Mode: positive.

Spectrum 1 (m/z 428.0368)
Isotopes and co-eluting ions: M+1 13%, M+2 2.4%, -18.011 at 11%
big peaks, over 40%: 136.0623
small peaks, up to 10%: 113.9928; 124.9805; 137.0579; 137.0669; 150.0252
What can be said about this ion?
The ion is C10H16N5O10P2+. Elutes at 391 s. Collision energy 15.
Ranked candidates for C10H15N5O10P2 [M+H]+: adenosine-2'-5'-diphosphate, Nc1ncnc2c1ncn2C1OC(COP(=O)(O)O)C(O)C1OP(=O)(O)O 0.10; Adenosine 5'-diphosphate, Nc1ncnc2c1ncn2C1OC(COP(=O)(O)OP(=O)(O)O)C(O)C1O 0.04; Adenosine 3',5'-diphosphate, Nc1ncnc2c1ncn2C1OC(COP(=O)(O)O)C(OP(=O)(O)O)C1O 0.03; not listed 0.83

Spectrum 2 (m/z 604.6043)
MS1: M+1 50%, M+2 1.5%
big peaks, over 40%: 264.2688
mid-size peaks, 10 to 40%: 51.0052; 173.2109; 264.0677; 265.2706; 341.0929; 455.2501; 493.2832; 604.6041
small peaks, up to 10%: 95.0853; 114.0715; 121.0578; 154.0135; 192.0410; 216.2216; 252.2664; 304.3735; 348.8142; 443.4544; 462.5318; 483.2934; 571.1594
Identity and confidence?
ceramide; Cer 18:1;O2/22:0; C40H79NO3; [M+H-H2O]+. Double-bond positions are not determined. Elutes at 857 s. Collision energy 15.
Peak assignments: 604.6041 C40H78NO2+ precursor; 443.4544 C32H59+; 264.2688 C18H34N+; 252.2664 C17H34N+; 95.0853 C7H11+

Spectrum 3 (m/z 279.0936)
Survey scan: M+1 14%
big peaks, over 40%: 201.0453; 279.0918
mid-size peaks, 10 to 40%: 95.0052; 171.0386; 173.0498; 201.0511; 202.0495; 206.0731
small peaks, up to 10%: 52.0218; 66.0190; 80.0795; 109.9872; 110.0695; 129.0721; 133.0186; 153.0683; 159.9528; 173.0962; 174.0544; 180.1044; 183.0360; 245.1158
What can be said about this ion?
Best structure, with high confidence: Triphenylphosphine oxide, O=P(c1ccccc1)(c1ccccc1)c1ccccc1 (C18H15OP, [M+H]+). Class: Benzene and substituted derivatives. Elutes at 665 s. Collision energy 15.
Ranked candidates for C18H15OP [M+H]+: Triphenylphosphine oxide, O=P(c1ccccc1)(c1ccccc1)c1ccccc1 1.00; not listed 0.00
Peak assignments: 279.0918 C18H16OP+ precursor; 201.0453 C12H10OP+ (piece *P(=O)(c1ccccc1)c1ccccc1)

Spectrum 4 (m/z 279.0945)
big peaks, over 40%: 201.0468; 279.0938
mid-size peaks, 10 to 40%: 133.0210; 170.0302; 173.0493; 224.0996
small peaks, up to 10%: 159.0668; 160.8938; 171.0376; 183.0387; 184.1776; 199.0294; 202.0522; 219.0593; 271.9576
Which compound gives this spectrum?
Best structure, with high confidence: Triphenylphosphine oxide, O=P(c1ccccc1)(c1ccccc1)c1ccccc1 (C18H15OP, [M+H]+). Class: Benzene and substituted derivatives. Elutes at 119 s. Collision energy 15.
Ranked candidates for C18H15OP [M+H]+: Triphenylphosphine oxide, O=P(c1ccccc1)(c1ccccc1)c1ccccc1 0.95; not listed 0.05
Peak assignments: 279.0938 C18H16OP+ precursor; 201.0468 C12H10OP+ (piece *P(=O)(c1ccccc1)c1ccccc1); 199.0294 C12H8OP+ loss of C6H8

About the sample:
MS platform: Waters SYNAPT G2-S
